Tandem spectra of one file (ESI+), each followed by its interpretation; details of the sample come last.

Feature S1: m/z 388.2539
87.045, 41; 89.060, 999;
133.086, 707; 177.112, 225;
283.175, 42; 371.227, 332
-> C16H34O9, seen as [M+NH4]+; assigned to Octaethylene glycol, OCCOCCOCCOCCOCCOCCOCCOCCO. Class: Organooxygen compounds. Confidence 0.92. It comes off at 213 s.
Fragment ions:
- m/z 87.045 C4H7O2+
- m/z 89.060 C4H9O2+ (piece *CCOCCO)
- m/z 133.086 C6H13O3+ (piece *CCOCCOCCO)
- m/z 177.112 C8H17O4+ (piece *CCOCCOCCOCCO)
- m/z 371.227 C16H35O9+
Possible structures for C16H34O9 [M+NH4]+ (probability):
- 92% Octaethylene glycol, OCCOCCOCCOCCOCCOCCOCCOCCO
- 8% other

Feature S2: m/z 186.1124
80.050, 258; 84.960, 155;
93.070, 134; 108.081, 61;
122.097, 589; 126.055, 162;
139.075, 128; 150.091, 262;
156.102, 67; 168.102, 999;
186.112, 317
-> Ion formula C9H16NO3+; adduct and structure open. Confidence 0.99. It comes off at 102 s.
Fragment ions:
- m/z 80.050 C5H6N+
- m/z 93.070 C7H9+
- m/z 108.081 C7H10N+
- m/z 122.097 C8H12N+
- m/z 126.055 C6H8NO2+
- m/z 139.075 C8H11O2+
- m/z 150.091 C9H12NO+
- m/z 156.102 C8H14NO2+
- m/z 168.102 C9H14NO2+
- m/z 186.112 precursor

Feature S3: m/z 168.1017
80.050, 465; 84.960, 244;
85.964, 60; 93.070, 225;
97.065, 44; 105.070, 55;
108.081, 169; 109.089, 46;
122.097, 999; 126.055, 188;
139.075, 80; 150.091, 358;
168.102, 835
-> Ion formula C9H14NO2+; adduct and structure open. Possibly formed in the source. Confidence 0.94. Possibly an in-source product of S2. It comes off at 105 s.
Fragment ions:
- m/z 80.050 C5H6N+
- m/z 93.070 C7H9+
- m/z 97.065 C6H9O+
- m/z 105.070 C8H9+
- m/z 108.081 C7H10N+
- m/z 122.097 C8H12N+
- m/z 126.055 C6H8NO2+
- m/z 139.075 C8H11O2+
- m/z 150.091 C9H12NO+
- m/z 168.102 precursor

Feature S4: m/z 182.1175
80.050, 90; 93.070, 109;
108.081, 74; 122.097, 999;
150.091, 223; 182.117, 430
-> Ion formula C10H16NO2+; adduct and structure open. Possibly formed in the source. Confidence 1.00. It comes off at 168 s.
Fragment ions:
- m/z 80.050 C5H6N+
- m/z 93.070 C7H9+
- m/z 108.081 C7H10N+
- m/z 122.097 C8H12N+
- m/z 150.091 C9H12NO+
- m/z 182.117 precursor

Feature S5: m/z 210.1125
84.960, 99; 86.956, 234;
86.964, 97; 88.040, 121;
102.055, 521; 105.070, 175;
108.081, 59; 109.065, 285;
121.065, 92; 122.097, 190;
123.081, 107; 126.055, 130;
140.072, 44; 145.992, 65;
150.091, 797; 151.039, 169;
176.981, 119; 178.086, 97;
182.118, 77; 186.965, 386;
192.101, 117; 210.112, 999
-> Ion formula C11H16NO3+; adduct and structure open. Confidence 0.96. It comes off at 140 s.
Fragment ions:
- m/z 88.040 C3H6NO2+
- m/z 102.055 C4H8NO2+
- m/z 105.070 C8H9+
- m/z 108.081 C7H10N+
- m/z 109.065 C7H9O+
- m/z 121.065 C8H9O+
- m/z 122.097 C8H12N+
- m/z 123.081 C8H11O+
- m/z 126.055 C6H8NO2+
- m/z 140.072 C7H10NO2+
- m/z 150.091 C9H12NO+
- m/z 151.039 C8H7O3+
- m/z 178.086 C10H12NO2+
- m/z 182.118 C10H16NO2+
- m/z 210.112 precursor

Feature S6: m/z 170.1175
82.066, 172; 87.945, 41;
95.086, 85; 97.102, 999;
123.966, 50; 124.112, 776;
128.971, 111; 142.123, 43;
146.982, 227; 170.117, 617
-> Likely formula C9H15NO2 ([M+H]+, ion C9H16NO2+). Confidence 0.94. It comes off at 138 s.
Fragment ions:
- m/z 82.066 C5H8N+
- m/z 95.086 C7H11+
- m/z 97.102 C7H13+
- m/z 124.112 C8H14N+
- m/z 142.123 C8H16NO+
- m/z 170.117 precursor

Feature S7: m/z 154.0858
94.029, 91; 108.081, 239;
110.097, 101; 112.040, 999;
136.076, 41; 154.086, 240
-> Ion formula probably C8H12NO2+. Possibly formed in the source. Confidence 0.70. It comes off at 97 s.
Fragment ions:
- m/z 94.029 C5H4NO+
- m/z 108.081 C7H10N+
- m/z 110.097 C7H12N+
- m/z 112.040 C5H6NO2+
- m/z 136.076 C8H10NO+
- m/z 154.086 precursor

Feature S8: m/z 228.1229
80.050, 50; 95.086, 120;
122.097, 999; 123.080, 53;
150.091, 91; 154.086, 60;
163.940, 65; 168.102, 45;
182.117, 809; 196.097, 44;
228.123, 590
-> Likely formula C11H17NO4 ([M+H]+, ion C11H18NO4+). Confidence 0.91. It comes off at 173 s.
Fragment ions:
- m/z 80.050 C5H6N+
- m/z 95.086 C7H11+
- m/z 122.097 C8H12N+
- m/z 123.080 C8H11O+
- m/z 150.091 C9H12NO+
- m/z 154.086 C8H12NO2+
- m/z 168.102 C9H14NO2+
- m/z 182.117 C10H16NO2+
- m/z 196.097 C10H14NO3+
- m/z 228.123 precursor
Possible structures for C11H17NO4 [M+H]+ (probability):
- 15% C=C(C)C1CNC(C(=O)O)C1CC(=O)OC (in silico)
- 85% other

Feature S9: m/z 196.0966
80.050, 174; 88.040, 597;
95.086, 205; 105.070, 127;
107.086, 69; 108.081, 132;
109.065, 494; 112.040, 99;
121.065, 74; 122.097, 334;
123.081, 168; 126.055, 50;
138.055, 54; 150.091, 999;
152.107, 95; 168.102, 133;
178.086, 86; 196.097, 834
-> Ion formula C10H14NO3+; adduct and structure open. Confidence 1.00. It comes off at 102 s.
Fragment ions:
- m/z 80.050 C5H6N+
- m/z 88.040 C3H6NO2+
- m/z 95.086 C7H11+
- m/z 105.070 C8H9+
- m/z 107.086 C8H11+
- m/z 108.081 C7H10N+
- m/z 109.065 C7H9O+
- m/z 112.040 C5H6NO2+
- m/z 121.065 C8H9O+
- m/z 122.097 C8H12N+
- m/z 123.081 C8H11O+
- m/z 126.055 C6H8NO2+
- m/z 138.055 C7H8NO2+
- m/z 150.091 C9H12NO+
- m/z 152.107 C9H14NO+
- m/z 168.102 C9H14NO2+
- m/z 178.086 C10H12NO2+
- m/z 196.097 precursor
Possible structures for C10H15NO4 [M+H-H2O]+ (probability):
- 30% kainic acid, C=C(C)C1CNC(C(=O)O)C1CC(=O)O
- 9% CC1(C)OC(=O)CC2C(C(=O)O)NCC21
- 61% other

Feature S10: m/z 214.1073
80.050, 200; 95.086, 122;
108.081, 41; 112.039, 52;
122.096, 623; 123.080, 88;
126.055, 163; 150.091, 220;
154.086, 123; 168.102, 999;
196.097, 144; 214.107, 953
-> Neutral formula C10H15NO4 ([M+H]+); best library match kainic acid, SMILES C=C(C)C1CNC(C(=O)O)C1CC(=O)O. It comes off at 114 s.
Fragment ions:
- m/z 80.050 C5H6N+
- m/z 95.086 C7H11+
- m/z 108.081 C7H10N+
- m/z 112.039 C5H6NO2+
- m/z 122.096 C8H12N+
- m/z 123.080 C8H11O+
- m/z 126.055 C6H8NO2+
- m/z 150.091 C9H12NO+
- m/z 154.086 C8H12NO2+ (piece *C1C(C(=C)C)CNC1C(=O)O)
- m/z 168.102 C9H14NO2+
- m/z 196.097 C10H14NO3+
- m/z 214.107 precursor

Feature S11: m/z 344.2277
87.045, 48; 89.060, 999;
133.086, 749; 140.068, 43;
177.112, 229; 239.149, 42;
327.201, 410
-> C14H30O8, seen as [M+NH4]+; assigned to heptaethylene glycol, OCCOCCOCCOCCOCCOCCOCCO. Confidence 0.96. It comes off at 191 s.
Fragment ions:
- m/z 87.045 C4H7O2+
- m/z 89.060 C4H9O2+ (piece *CCOCCO)
- m/z 133.086 C6H13O3+ (piece *CCOCCOCCO)
- m/z 177.112 C8H17O4+ (piece *CCOCCOCCOCCO)
- m/z 239.149 C10H23O6+ (piece *OCCOCCOCCOCCOCCO)
Possible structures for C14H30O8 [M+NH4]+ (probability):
- 96% heptaethylene glycol, OCCOCCOCCOCCOCCOCCOCCO
- 4% other

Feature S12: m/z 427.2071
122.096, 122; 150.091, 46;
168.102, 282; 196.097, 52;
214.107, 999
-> Ion formula C20H31N2O8+; adduct and structure open. Confidence 1.00. It comes off at 99 s.
Fragment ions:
- m/z 122.096 C8H12N+
- m/z 150.091 C9H12NO+
- m/z 168.102 C9H14NO2+
- m/z 196.097 C10H14NO3+
- m/z 214.107 C10H16NO4+

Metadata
Acquired on: Q Exactive
Sample metadata: material: standard kainic acid; method: Q Exactive, positive mode, top5 DDA; run type: standard
Title: Pseudonitzschia Cell Extracts 191228
